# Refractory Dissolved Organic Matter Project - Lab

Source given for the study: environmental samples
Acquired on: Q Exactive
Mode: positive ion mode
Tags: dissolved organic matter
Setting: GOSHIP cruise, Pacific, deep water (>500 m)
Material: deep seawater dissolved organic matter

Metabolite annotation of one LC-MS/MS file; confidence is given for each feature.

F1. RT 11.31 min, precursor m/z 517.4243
57.0701 (25, C4H9+), 71.0851 (46, C5H11+), 75.0653 (6), 81.9058 (7), 85.1006 (49, C6H13+), 99.1163 (7, C7H15+), 101.0727 (6), 125.9944 (7), 126.9669 (6), 137.9128 (7), 137.9327 (6), 149.0226 (100, C8H5O3+), 164.1691 (6), 166.1598 (8), 167.0339 (13, C8H7O4+), 187.0133 (6), 283.2246 (15, C17H31O3+), 313.1064 (6), 327.2521 (19, C19H35O4+), 437.3264 (18), 479.3722 (17), 481.3528 (22)
Call: Ion formula C33H57O4+; adduct and structure open. Class: Benzene and substituted derivatives. This ion alone may not settle the call.

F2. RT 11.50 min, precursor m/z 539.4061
59.9341 (5), 60.0456 (2), 171.0048 (3), 189.0154 (2, C8H6NaO4+), 357.2028 (12, C20H30NaO4+), 358.2061 (2), 371.2184 (9, C21H32NaO4+), 372.2217 (2), 539.4051 (100, C33H56NaO4+ precursor)
Call: Ion C33H56NaO4+, likely [M+Na]+ of C33H56O4; structure open. Class: Benzene and substituted derivatives.
Structure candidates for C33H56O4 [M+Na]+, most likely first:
  1-O-dodecyl 2-O-tridecyl benzene-1,2-dicarboxylate, CCCCCCCCCCCCCOC(=O)c1ccccc1C(=O)OCCCCCCCCCCCC: 0.07
  CCCCCCCCCC(CC)COC(=O)c1ccccc1C(=O)OCC(CC)CCCCCCCC: 0.07
  CC(C)CCCCCCCCCCOC(=O)c1ccccc1C(=O)OCCCCCCCCCC(C)C: 0.03
  none of these: 0.83

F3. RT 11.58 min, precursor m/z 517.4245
57.0701 (23, C4H9+), 57.9368 (10), 58.0664 (10), 71.0853 (50, C5H11+), 85.1007 (51, C6H13+), 97.0958 (10), 119.8799 (9), 149.0228 (100, C8H5O3+), 160.9264 (10), 199.0980 (9), 199.7725 (9), 283.2221 (15), 319.7601 (11), 341.2362 (10), 412.6741 (9), 454.7317 (9), 472.6749 (11)
Call: Ion formula C33H57O4+; adduct and structure open. Class: Benzene and substituted derivatives. This ion alone may not settle the call.

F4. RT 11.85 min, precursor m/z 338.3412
69.0694 (11, C5H9+), 81.0694 (12, C6H9+), 83.0850 (24, C6H11+), 95.0850 (18, C7H11+), 97.1006 (30, C7H13+), 100.0751 (12, C5H10NO+), 109.1006 (15, C8H13+), 111.0799 (9, C7H11O+), 111.1163 (21, C8H15+), 114.0908 (18, C6H12NO+), 121.1007 (13, C9H13+), 123.1163 (11, C9H15+), 128.1064 (15, C7H14NO+), 135.1163 (21, C10H15+), 139.1112 (9, C9H15O+), 142.1221 (11, C8H16NO+), 149.1319 (18, C11H17+), 156.1377 (9, C9H18NO+), 163.1476 (12, C12H19+), 303.3035 (49, C22H39+), 321.3140 (45, C22H41O+), 338.3405 (100, C22H44NO+ precursor)
Call: Ion C22H44NO+, likely [M+H]+ of C22H43NO; structure open. Class: Fatty Acyls.

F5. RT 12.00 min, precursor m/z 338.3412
69.0695 (11, C5H9+), 81.0695 (13, C6H9+), 83.0851 (25, C6H11+), 95.0851 (18, C7H11+), 97.1007 (32, C7H13+), 100.0752 (11, C5H10NO+), 109.1008 (16, C8H13+), 111.1164 (21, C8H15+), 114.0909 (20, C6H12NO+), 121.1008 (14, C9H13+), 123.1164 (11, C9H15+), 128.1066 (16, C7H14NO+), 135.1165 (20, C10H15+), 142.1223 (12, C8H16NO+), 149.1321 (19, C11H17+), 156.1378 (10, C9H18NO+), 163.1477 (13, C12H19+), 303.3040 (39, C22H39+), 304.3074 (12), 321.3144 (36, C22H41O+), 322.3180 (10), 338.3410 (100, C22H44NO+ precursor)
Call: Ion C22H44NO+, likely [M+H]+ of C22H43NO; structure open. Class: Fatty Acyls.

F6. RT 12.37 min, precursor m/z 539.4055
59.9340 (5), 60.0455 (2), 171.0046 (1), 256.2636 (1), 263.1570 (1), 283.2810 (1), 284.2858 (1), 357.2023 (5, C20H30NaO4+), 358.2050 (1), 371.2180 (5, C21H32NaO4+), 372.2213 (1), 539.4055 (100, C33H56NaO4+ precursor)
Call: Ion C33H56NaO4+, likely [M+Na]+ of C33H56O4; structure open.
Structure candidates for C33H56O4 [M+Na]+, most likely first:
  1-O-dodecyl 2-O-tridecyl benzene-1,2-dicarboxylate, CCCCCCCCCCCCCOC(=O)c1ccccc1C(=O)OCCCCCCCCCCCC: 0.05
  CCCCCCCCCC(CC)COC(=O)c1ccccc1C(=O)OCC(CC)CCCCCCCC: 0.05
  CC(C)CCCCCCCCCCOC(=O)c1ccccc1C(=O)OCCCCCCCCCC(C)C: 0.03
  none of these: 0.87

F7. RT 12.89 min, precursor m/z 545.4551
53.9117 (4), 57.0700 (16, C4H9+), 71.0850 (42, C5H11+), 85.1005 (37, C6H13+), 93.9093 (4), 129.1556 (4), 144.8580 (4), 149.0226 (100, C8H5O3+), 167.0321 (5), 325.2333 (35), 364.2981 (4), 389.1704 (5), 446.0263 (4)
Call: Ion formula C35H61O4+; adduct and structure open. Class: Benzene and substituted derivatives.

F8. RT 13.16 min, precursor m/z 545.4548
57.0695 (23, C4H9+), 71.0850 (48, C5H11+), 85.1006 (49, C6H13+), 149.0226 (100, C8H5O3+), 167.0325 (8, C8H7O4+), 414.4290 (4)
Call: Ion formula C35H61O4+; adduct and structure open. Class: Benzene and substituted derivatives.

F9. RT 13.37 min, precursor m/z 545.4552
57.0695 (24, C4H9+), 71.0850 (57, C5H11+), 85.1006 (49, C6H13+), 149.0227 (100, C8H5O3+), 167.0328 (7, C8H7O4+)
Call: Ion formula C35H61O4+; adduct and structure open. Class: Benzene and substituted derivatives.

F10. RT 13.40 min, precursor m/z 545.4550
57.0700 (25, C4H9+), 71.0850 (62, C5H11+), 85.1006 (53, C6H13+), 149.0227 (100, C8H5O3+), 167.0330 (8, C8H7O4+)
Call: Ion formula C35H61O4+; adduct and structure open.

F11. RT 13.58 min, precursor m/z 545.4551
57.0695 (32, C4H9+), 71.0850 (53, C5H11+), 85.1006 (49, C6H13+), 99.1159 (4), 149.0227 (100, C8H5O3+), 167.0321 (6, C8H7O4+)
Call: Ion formula C35H61O4+; adduct and structure open. Class: Benzene and substituted derivatives.

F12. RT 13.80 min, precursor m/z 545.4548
57.0694 (21, C4H9+), 71.0850 (52, C5H11+), 80.9993 (4), 85.1006 (53, C6H13+), 88.0356 (3), 122.1198 (3), 149.0226 (100, C8H5O3+), 167.0335 (5, C8H7O4+), 197.9190 (3), 267.9628 (3)
Call: Ion formula C35H61O4+; adduct and structure open. Class: Benzene and substituted derivatives.

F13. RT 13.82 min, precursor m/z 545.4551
57.0701 (27, C4H9+), 63.0613 (3), 68.9361 (3), 71.0850 (71, C5H11+), 81.8669 (4), 82.9996 (3), 85.1006 (56, C6H13+), 90.0802 (3), 99.1164 (7, C7H15+), 119.8829 (3), 149.0227 (100, C8H5O3+), 167.0333 (7, C8H7O4+), 290.1991 (4), 295.7192 (3), 316.1465 (3), 331.9336 (3), 396.9653 (3), 496.9321 (3), 542.3092 (3)
Call: Ion formula C35H61O4+; adduct and structure open. Class: Benzene and substituted derivatives.
